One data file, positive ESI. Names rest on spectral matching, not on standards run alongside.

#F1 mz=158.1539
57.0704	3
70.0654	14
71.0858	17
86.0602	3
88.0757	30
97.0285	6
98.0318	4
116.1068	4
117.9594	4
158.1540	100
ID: Likely formula C9H19NO ([M+H]+, ion C9H20NO+). RT = 4.5 min.
Assigned peaks: 57.0704: C4H9+; 70.0654: C4H8N+ loss of C5H12O; 71.0858: C5H11+ loss of C4H9NO; 86.0602: C4H8NO+ loss of C5H12; 88.0757: C4H10NO+ loss of C5H10; 116.1068: C6H14NO+ loss of C3H6; 158.1540: precursor

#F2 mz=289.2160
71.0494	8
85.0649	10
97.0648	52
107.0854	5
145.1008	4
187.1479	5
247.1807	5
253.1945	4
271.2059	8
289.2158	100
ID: Composition C19H29O2+; not identified further. RT = 4.1 min.
Assigned peaks: 71.0494: C4H7O+; 85.0649: C5H9O+; 97.0648: C6H9O+; 107.0854: C8H11+; 145.1008: C11H13+; 187.1479: C14H19+; 253.1945: C19H25+ loss of 2 H2O; 271.2059: C19H27O+ loss of H2O; 289.2158: precursor

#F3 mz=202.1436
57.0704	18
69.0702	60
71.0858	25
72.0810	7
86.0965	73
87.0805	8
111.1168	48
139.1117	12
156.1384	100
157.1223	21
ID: Likely formula C10H19NO3 ([M+H]+, ion C10H20NO3+). RT = 4.2 min.
Assigned peaks: 57.0704: C4H9+; 69.0702: C5H9+; 71.0858: C5H11+; 72.0810: C4H10N+; 86.0965: C5H12N+; 87.0805: C5H11O+; 111.1168: C8H15+ loss of C2H5NO3; 139.1117: C9H15O+ loss of CH5NO2; 156.1384: C9H18NO+ loss of CH2O2; 157.1223: C9H17O2+ loss of CH3NO

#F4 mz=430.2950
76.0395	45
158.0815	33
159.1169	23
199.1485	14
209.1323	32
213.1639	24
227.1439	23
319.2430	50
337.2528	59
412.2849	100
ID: Neutral formula C26H43NO6 ([M+H-2H2O]+); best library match glycocholic acid, SMILES CC(CCC(=O)NCC(=O)O)C1CCC2C3C(O)CC4CC(O)CCC4(C)C3CC(O)C12C. RT = 4.5 min.
Assigned peaks: 76.0395: C2H6NO2+; 158.0815: C7H12NO3+ (*C(C)CCC(=O)NCC(=O)O); 159.1169: C12H15+; 199.1485: C15H19+; 209.1323: C16H17+; 213.1639: C16H21+; 227.1439: C16H19O+; 319.2430: C24H31+; 337.2528: C24H33O+ loss of C2H7NO3; 412.2849: C26H38NO3+ loss of H2O

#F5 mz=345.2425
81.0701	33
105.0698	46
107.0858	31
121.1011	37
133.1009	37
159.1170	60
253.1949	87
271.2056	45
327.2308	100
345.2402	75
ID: No confident match or formula. RT = 4.7 min

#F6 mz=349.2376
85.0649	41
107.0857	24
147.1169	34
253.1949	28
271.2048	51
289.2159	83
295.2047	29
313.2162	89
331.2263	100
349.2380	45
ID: Likely formula C21H32O4 ([M+H]+, ion C21H33O4+). RT = 4.1 min.
Assigned peaks: 85.0649: C5H9O+; 107.0857: C8H11+; 147.1169: C11H15+; 253.1949: C19H25+ loss of C2H8O4; 271.2048: C19H27O+ loss of C2H6O3; 289.2159: C19H29O2+ loss of C2H4O2; 295.2047: C21H27O+ loss of 3 H2O; 313.2162: C21H29O2+ loss of 2 H2O; 331.2263: C21H31O3+ loss of H2O; 349.2380: precursor
Possible structures for C21H32O4 [M+H]+ (probability): CC(=O)C1(O)CCC2C3CCC4CC(O)CCC4(C)C3C(=O)CC21C, p=35%; CC(=O)C1CCC2C3CCC4CC(O)C(O)CC4(C)C3C(=O)CC12C, p=9%; Alfadolone, CC12CC(=O)C3C(CCC4CC(O)CCC43C)C1CCC2C(=O)CO, p=8%; CC(=O)C1CCC2C3CCC4CC(=O)C(O)(O)CC4(C)C3CCC12C, p=4%; CC(=O)C1CCC2C3CCC4CC5(O)CCC4(C)C3(O5)C(O)CC12C, p=3%; none of these, p=41%

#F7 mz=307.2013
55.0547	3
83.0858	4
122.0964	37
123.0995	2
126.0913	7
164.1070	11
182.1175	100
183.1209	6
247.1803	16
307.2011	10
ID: Ion formula probably C17H27N2O3+. RT = 4.1 min.
Assigned peaks: 122.0964: C8H12N+; 126.0913: C7H12NO+; 164.1070: C10H14NO+; 182.1175: C10H16NO2+; 247.1803: C15H23N2O+ loss of C2H4O2; 307.2011: precursor

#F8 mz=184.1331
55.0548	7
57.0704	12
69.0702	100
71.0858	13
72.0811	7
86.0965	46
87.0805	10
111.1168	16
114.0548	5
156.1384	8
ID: Composition C10H18NO2+; not identified further. RT = 4.2 min.
Assigned peaks: 55.0548: C4H7+; 57.0704: C4H9+; 69.0702: C5H9+; 71.0858: C5H11+; 72.0811: C4H10N+; 86.0965: C5H12N+ loss of C5H6O2; 87.0805: C5H11O+ loss of C5H7NO; 111.1168: C8H15+ loss of C2H3NO2; 114.0548: C5H8NO2+ loss of C5H10; 156.1384: C9H18NO+ loss of CO

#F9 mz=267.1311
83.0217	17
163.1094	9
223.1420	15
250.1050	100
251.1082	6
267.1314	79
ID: Likely formula C11H20N2O4 ([M+Na]+, ion C11H20N2NaO4+). RT = 4.2 min.
Assigned peaks: 163.1094: C9H16NaO+; 223.1420: C10H20N2NaO2+ loss of CO2; 250.1050: C11H17NNaO4+ loss of NH3; 267.1314: precursor
Possible structures for C11H20N2O4 [M+Na]+ (probability): 2-(carbamoylcarbamoyl)-2-ethyl-3-methylhexanoic acid, CCCC(C)C(CC)(C(=O)O)C(=O)NC(N)=O, p=25%; none of these, p=75%

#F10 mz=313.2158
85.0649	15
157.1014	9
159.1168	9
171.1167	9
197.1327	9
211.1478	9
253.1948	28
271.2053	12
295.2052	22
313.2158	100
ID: Composition C21H29O2+; not identified further. RT = 4.1 min.
Assigned peaks: 85.0649: C5H9O+; 157.1014: C12H13+; 159.1168: C12H15+; 171.1167: C13H15+; 197.1327: C15H17+; 211.1478: C16H19+; 253.1948: C19H25+ loss of C2H4O2; 271.2053: C19H27O+ loss of C2H2O; 295.2052: C21H27O+ loss of H2O; 313.2158: precursor

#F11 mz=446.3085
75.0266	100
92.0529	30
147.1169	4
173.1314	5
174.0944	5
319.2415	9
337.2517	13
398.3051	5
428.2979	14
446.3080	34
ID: Ion formula probably C27H44NO2S+. RT = 4.8 min.
Assigned peaks: 75.0266: C3H7S+; 92.0529: C3H10NS+; 147.1169: C11H15+; 174.0944: C8H16NOS+; 319.2415: C24H31+; 337.2517: C24H33O+; 398.3051: C26H40NO2+ loss of CH4S; 428.2979: C27H42NOS+ loss of H2O; 446.3080: precursor
Possible structures (probability): CSCCNC(=O)CCC(C)C1CCC2C3C(O)C(O)C4CC(O)CCC4(C)C3CCC12C as [M+H-2H2O]+, p=17%; CSCCNC(=O)CCC(C)C1CCC2C3C(O)CC4CC(=O)CCC4(C)C3CCC12C as [M+H-H2O]+ (in silico), p=6%; none of these, p=77%

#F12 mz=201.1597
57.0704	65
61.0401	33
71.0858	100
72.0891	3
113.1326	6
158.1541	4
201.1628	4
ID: Likely formula C10H20N2O2 ([M+H]+, ion C10H21N2O2+). RT = 4.6 min.
Assigned peaks: 57.0704: C4H9+; 71.0858: C5H11+; 113.1326: C8H17+ loss of C2H4N2O2; 158.1541: C9H20NO+ loss of HNCO

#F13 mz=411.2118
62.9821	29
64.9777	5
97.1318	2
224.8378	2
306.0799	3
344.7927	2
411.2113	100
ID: No confident match or formula. RT = 4.0 min

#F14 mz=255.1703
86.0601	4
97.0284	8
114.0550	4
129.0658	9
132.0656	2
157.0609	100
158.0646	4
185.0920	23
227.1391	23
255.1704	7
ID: Likely formula C13H22N2O3 ([M+H]+, ion C13H23N2O3+). RT = 4.4 min.
Assigned peaks: 97.0284: C5H5O2+; 114.0550: C5H8NO2+; 129.0658: C5H9N2O2+; 157.0609: C6H9N2O3+ loss of C7H14; 185.0920: C8H13N2O3+ loss of C5H10; 227.1391: C11H19N2O3+ loss of C2H4; 255.1704: precursor
Possible structures for C13H22N2O3 [M+H]+ (probability): 1,5-diethyl-5-pentan-2-yl-1,3-diazinane-2,4,6-trione, CCCC(C)C1(CC)C(=O)NC(=O)N(CC)C1=O, p=13%; 5,5-diethyl-1-pentan-3-yl-1,3-diazinane-2,4,6-trione, CCC(CC)N1C(=O)NC(=O)C(CC)(CC)C1=O, p=4%; none of these, p=83%

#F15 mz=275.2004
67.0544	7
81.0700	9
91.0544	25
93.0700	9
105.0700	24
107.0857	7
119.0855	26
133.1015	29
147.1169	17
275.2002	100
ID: Composition C18H27O2+; not identified further. RT = 4.7 min.
Assigned peaks: 67.0544: C5H7+; 81.0700: C6H9+; 91.0544: C7H7+; 93.0700: C7H9+; 105.0700: C8H9+; 107.0857: C8H11+; 119.0855: C9H11+; 133.1015: C10H13+; 147.1169: C11H15+; 275.2002: precursor

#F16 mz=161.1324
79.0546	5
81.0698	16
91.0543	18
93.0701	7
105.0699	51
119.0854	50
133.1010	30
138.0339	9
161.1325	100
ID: Composition C12H17+; not identified further. RT = 4.6 min.
Assigned peaks: 79.0546: C6H7+ loss of C6H10; 81.0698: C6H9+ loss of C6H8; 91.0543: C7H7+ loss of C5H10; 93.0701: C7H9+ loss of C5H8; 105.0699: C8H9+ loss of C4H8; 119.0854: C9H11+ loss of C3H6; 133.1010: C10H13+ loss of C2H4; 161.1325: precursor

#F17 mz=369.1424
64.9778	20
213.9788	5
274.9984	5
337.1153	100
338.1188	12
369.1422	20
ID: Not annotated. RT = 4.1 min

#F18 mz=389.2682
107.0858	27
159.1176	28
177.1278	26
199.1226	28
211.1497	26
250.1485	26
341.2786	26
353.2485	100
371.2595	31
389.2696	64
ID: Composition C24H37O4+; not identified further. Class: Steroids and steroid derivatives. RT = 4.4 min.
Assigned peaks: 107.0858: C8H11+; 159.1176: C12H15+; 177.1278: C12H17O+; 353.2485: C24H33O2+ loss of 2 H2O; 371.2595: C24H35O3+ loss of H2O; 389.2696: precursor
Possible structures (probability): 7-Ketodeoxycholic acid, CC(CCC(=O)O)C1CCC2C3C(=O)CC4CC(O)CCC4(C)C3CC(O)C12C as [M+H-H2O]+, p=15%; CC12CCC(O)CC1CCC1C2CCC2(C)C(C3=COC(=O)CC3)CCC12O as [M+H]+, p=5%; none of these, p=80%

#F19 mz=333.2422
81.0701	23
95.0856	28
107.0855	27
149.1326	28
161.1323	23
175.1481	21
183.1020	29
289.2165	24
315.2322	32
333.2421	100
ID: Composition C21H33O3+; not identified further. RT = 4.3 min.
Assigned peaks: 81.0701: C6H9+; 95.0856: C7H11+; 107.0855: C8H11+; 149.1326: C11H17+; 161.1323: C12H17+; 175.1481: C13H19+; 183.1020: C10H15O3+; 289.2165: C19H29O2+ loss of C2H4O; 315.2322: C21H31O2+ loss of H2O; 333.2421: precursor

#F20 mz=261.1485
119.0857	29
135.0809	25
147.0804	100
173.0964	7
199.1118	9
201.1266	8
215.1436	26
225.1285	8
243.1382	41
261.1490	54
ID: Composition C16H21O3+; not identified further. RT = 4.3 min.
Assigned peaks: 119.0857: C9H11+; 135.0809: C9H11O+; 147.0804: C10H11O+; 173.0964: C12H13O+ loss of C4H8O2; 199.1118: C14H15O+ loss of C2H6O2; 201.1266: C14H17O+ loss of C2H4O2; 215.1436: C15H19O+ loss of CH2O2; 243.1382: C16H19O2+ loss of H2O; 261.1490: precursor

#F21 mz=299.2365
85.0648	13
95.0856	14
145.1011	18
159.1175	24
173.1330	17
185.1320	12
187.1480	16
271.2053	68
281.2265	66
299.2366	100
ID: Composition C21H31O+; not identified further. Class: Steroids and steroid derivatives. RT = 4.6 min.
Assigned peaks: 85.0648: C5H9O+; 95.0856: C7H11+; 145.1011: C11H13+; 159.1175: C12H15+; 173.1330: C13H17+; 185.1320: C14H17+; 187.1480: C14H19+; 271.2053: C19H27O+ loss of C2H4; 281.2265: C21H29+ loss of H2O; 299.2366: precursor
Possible structures (probability): 5beta-pregnan-3,20-dione, CC(=O)C1CCC2C3CCC4CC(=O)CCC4(C)C3CCC12C as [M+H-H2O]+, p=36%; CC1=CCC2=C3CCC4CC(=O)CCC4(C)C3CCC2(C)C1 as [M+H]+, p=4%; C=C=C1CCC2C3CC=C4CC(O)CCC4(C)C3CCC12C as [M+H]+, p=4%; none of these, p=56%

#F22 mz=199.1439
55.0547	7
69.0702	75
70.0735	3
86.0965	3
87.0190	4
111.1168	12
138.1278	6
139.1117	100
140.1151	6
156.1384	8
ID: Composition C10H19N2O2+; not identified further. RT = 4.2 min.
Assigned peaks: 55.0547: C4H7+; 69.0702: C5H9+; 111.1168: C8H15+ loss of C2H4N2O2; 138.1278: C9H16N+ loss of CH3NO2; 139.1117: C9H15O+ loss of CH4N2O; 156.1384: C9H18NO+ loss of HNCO

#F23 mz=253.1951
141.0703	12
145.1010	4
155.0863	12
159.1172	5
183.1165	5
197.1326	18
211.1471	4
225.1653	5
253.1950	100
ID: Composition C19H25+; not identified further. RT = 4.1 min.
Assigned peaks: 141.0703: C11H9+; 145.1010: C11H13+; 155.0863: C12H11+ loss of C7H14; 159.1172: C12H15+ loss of C7H10; 183.1165: C14H15+ loss of C5H10; 197.1326: C15H17+ loss of C4H8; 211.1471: C16H19+ loss of C3H6; 253.1950: precursor

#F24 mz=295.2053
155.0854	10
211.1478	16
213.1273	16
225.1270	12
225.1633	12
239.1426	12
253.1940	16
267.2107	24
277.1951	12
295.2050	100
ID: Composition C21H27O+; not identified further. RT = 4.1 min.
Assigned peaks: 155.0854: C12H11+; 211.1478: C16H19+ loss of C5H8O; 213.1273: C15H17O+ loss of C6H10; 225.1270: C16H17O+ loss of C5H10; 225.1633: C17H21+ loss of C4H6O; 239.1426: C17H19O+ loss of C4H8; 267.2107: C20H27+ loss of CO; 277.1951: C21H25+ loss of H2O; 295.2050: precursor

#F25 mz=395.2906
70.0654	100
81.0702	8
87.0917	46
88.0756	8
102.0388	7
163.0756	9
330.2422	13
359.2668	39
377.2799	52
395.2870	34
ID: Likely formula C22H38N2O4 ([M+H]+, ion C22H39N2O4+). RT = 4.5 min.
Assigned peaks: 70.0654: C4H8N+; 81.0702: C6H9+; 87.0917: C4H11N2+; 88.0756: C4H10NO+; 163.0756: C10H11O2+; 330.2422: C21H32NO2+ loss of CH7NO2; 377.2799: C22H37N2O3+ loss of H2O; 395.2870: precursor

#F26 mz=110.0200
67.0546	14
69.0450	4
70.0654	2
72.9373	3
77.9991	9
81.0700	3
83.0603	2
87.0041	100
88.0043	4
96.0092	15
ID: Not annotated. RT = 4.6 min

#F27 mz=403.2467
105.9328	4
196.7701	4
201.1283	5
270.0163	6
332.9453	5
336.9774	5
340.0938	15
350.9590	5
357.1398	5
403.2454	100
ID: Unknown. RT = 4.0 min

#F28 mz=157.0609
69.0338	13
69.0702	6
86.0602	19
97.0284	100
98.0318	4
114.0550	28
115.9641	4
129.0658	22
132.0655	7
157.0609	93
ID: Composition C6H9N2O3+; not identified further. Possibly formed in the source. RT = 4.3 min.
Assigned peaks: 69.0338: C4H5O+ loss of C2H4N2O2; 69.0702: C5H9+ loss of CN2O3; 86.0602: C4H8NO+ loss of C2HNO2; 97.0284: C5H5O2+ loss of CH4N2O; 114.0550: C5H8NO2+ loss of HNCO; 129.0658: C5H9N2O2+ loss of CO; 157.0609: precursor

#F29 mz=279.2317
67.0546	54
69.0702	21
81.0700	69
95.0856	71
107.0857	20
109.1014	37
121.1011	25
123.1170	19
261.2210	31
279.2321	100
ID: Composition C18H31O2+; not identified further. RT = 4.4 min.
Assigned peaks: 67.0546: C5H7+; 69.0702: C5H9+; 81.0700: C6H9+; 95.0856: C7H11+; 107.0857: C8H11+; 109.1014: C8H13+; 121.1011: C9H13+; 123.1170: C9H15+; 261.2210: C18H29O+ loss of H2O; 279.2321: precursor

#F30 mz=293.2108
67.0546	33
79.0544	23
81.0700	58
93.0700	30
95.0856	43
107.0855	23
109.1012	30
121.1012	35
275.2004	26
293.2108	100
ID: Composition C18H29O3+; not identified further. RT = 4.3 min.
Assigned peaks: 67.0546: C5H7+; 79.0544: C6H7+; 81.0700: C6H9+; 93.0700: C7H9+; 95.0856: C7H11+; 107.0855: C8H11+; 109.1012: C8H13+; 121.1012: C9H13+; 275.2004: C18H27O2+ loss of H2O; 293.2108: precursor

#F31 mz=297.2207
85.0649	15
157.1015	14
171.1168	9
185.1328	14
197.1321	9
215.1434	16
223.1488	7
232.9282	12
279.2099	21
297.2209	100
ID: Composition C21H29O+; not identified further. Class: Steroids and steroid derivatives. RT = 4.0 min.
Assigned peaks: 85.0649: C5H9O+; 157.1015: C12H13+; 171.1168: C13H15+; 185.1328: C14H17+; 197.1321: C15H17+; 215.1434: C15H19O+ loss of C6H10; 223.1488: C17H19+ loss of C4H10O; 279.2099: C21H27+ loss of H2O; 297.2209: precursor
Possible structures (probability): CC(=O)C1CCC2C3=CC=C4C=CCCC4(C)C3CCC12C as [M+H]+, p=34%; 7-Dehydropregnenolone, CC(=O)C1CCC2C3=CC=C4CC(O)CCC4(C)C3CCC12C as [M+H-H2O]+, p=18%; none of these, p=48%

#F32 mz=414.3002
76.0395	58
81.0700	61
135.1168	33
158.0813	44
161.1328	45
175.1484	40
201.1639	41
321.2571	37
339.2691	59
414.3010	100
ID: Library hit: Glycoursodeoxycholic acid; C26H43NO5; [M+H-2H2O]+; C1(O)CC2CC(O)CCC2(C)C2CCC3(C)C(C(C)CCC(=O)NCC(=O)O)CCC3C12. Ambiguous: glycodeoxycholic acid (CC(CCC(=O)NCC(=O)O)C1CCC2C3CCC4CC(O)CCC4(C)C3CC(O)C12C) fits too. RT = 4.6 min.
Assigned peaks: 76.0395: C2H6NO2+; 81.0700: C6H9+; 135.1168: C10H15+; 158.0813: C7H12NO3+; 161.1328: C12H17+; 175.1484: C13H19+; 201.1639: C15H21+; 321.2571: C24H33+ loss of C2H7NO3; 339.2691: C24H35O+ loss of C2H5NO2; 414.3010: precursor

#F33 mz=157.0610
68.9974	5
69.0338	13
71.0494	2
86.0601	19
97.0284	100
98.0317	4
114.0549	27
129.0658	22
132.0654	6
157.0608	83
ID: Composition C6H9N2O3+; not identified further. Possibly formed in the source. RT = 4.0 min.
Assigned peaks: 68.9974: C3HO2+ loss of C3H8N2O; 69.0338: C4H5O+ loss of C2H4N2O2; 86.0601: C4H8NO+ loss of C2HNO2; 97.0284: C5H5O2+ loss of CH4N2O; 114.0549: C5H8NO2+ loss of HNCO; 129.0658: C5H9N2O2+ loss of CO; 157.0608: precursor

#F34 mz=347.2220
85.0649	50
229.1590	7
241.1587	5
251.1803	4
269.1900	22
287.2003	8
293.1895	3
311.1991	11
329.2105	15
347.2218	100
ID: Likely formula C21H30O4 ([M+H]+, ion C21H31O4+). RT = 4.4 min.
Assigned peaks: 85.0649: C5H9O+; 229.1590: C16H21O+; 241.1587: C17H21O+; 251.1803: C19H23+ loss of C2H8O4; 269.1900: C19H25O+ loss of C2H6O3; 287.2003: C19H27O2+ loss of C2H4O2; 293.1895: C21H25O+ loss of 3 H2O; 329.2105: C21H29O3+ loss of H2O; 347.2218: precursor
Possible structures for C21H30O4 [M+H]+ (probability): CC(=O)C1CCC2C3=CC(=O)C4CC(O)CCC4(C)C3C(O)CC12C, p=11%; CC(=O)C1CCC2C3=CC(=O)C4CC(O)C(O)CC4(C)C3CCC12C, p=6%; CC(=O)C1CCC2C3C(=O)C=C4CC(O)CCC4(C)C3C(O)CC12C, p=5%; CC(=O)C1CCC2C3CC(O)C4=CC(=O)CC(O)C4(C)C3CCC12C, p=4%; none of these, p=74%

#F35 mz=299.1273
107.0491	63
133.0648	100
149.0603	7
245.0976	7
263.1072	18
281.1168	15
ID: Putatively Enterolactone (C18H18O4, [M+H]+): O=C1OCC(Cc2cccc(O)c2)C1Cc1cccc(O)c1. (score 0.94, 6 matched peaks). RT = 4.3 min.
Assigned peaks: 107.0491: C7H7O+ (*Cc1cccc(O)c1); 133.0648: C9H9O+; 149.0603: C9H9O2+; 263.1072: C18H15O2+ loss of 2 H2O; 281.1168: C18H17O3+ loss of H2O

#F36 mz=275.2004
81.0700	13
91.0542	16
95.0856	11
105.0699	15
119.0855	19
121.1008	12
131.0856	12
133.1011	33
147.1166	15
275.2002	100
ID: Composition C18H27O2+; not identified further. Class: Fatty Acyls. RT = 4.3 min.
Assigned peaks: 81.0700: C6H9+; 91.0542: C7H7+; 95.0856: C7H11+; 105.0699: C8H9+; 119.0855: C9H11+; 121.1008: C9H13+; 131.0856: C10H11+; 133.1011: C10H13+; 147.1166: C11H15+; 275.2002: precursor

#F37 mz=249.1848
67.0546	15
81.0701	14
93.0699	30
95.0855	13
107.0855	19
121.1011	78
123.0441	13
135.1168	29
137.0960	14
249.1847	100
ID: Composition C16H25O2+; not identified further. RT = 4.4 min.
Assigned peaks: 67.0546: C5H7+; 81.0701: C6H9+; 93.0699: C7H9+; 95.0855: C7H11+; 107.0855: C8H11+; 121.1011: C9H13+; 123.0441: C7H7O2+; 135.1168: C10H15+; 137.0960: C9H13O+; 249.1847: precursor

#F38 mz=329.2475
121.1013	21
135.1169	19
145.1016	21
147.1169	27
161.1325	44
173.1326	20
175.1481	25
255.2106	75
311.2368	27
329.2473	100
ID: Composition C22H33O2+; not identified further. RT = 4.5 min.
Assigned peaks: 121.1013: C9H13+; 135.1169: C10H15+; 145.1016: C11H13+; 147.1169: C11H15+; 161.1325: C12H17+; 173.1326: C13H17+; 175.1481: C13H19+; 255.2106: C19H27+ loss of C3H6O2; 311.2368: C22H31O+ loss of H2O; 329.2473: precursor

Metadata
Organism or sample type: Rattus norvegicus
Acquired on: Q Exactive
Preparation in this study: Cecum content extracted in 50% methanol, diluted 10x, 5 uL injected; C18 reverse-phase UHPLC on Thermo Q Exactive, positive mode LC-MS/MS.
Run details: material: cecum; method: C18 reverse phase, positive mode, Q Exactive; setting: site NY; extract: 50% MeOH
Data set: CMI - SEED - Cecum Metabolomics
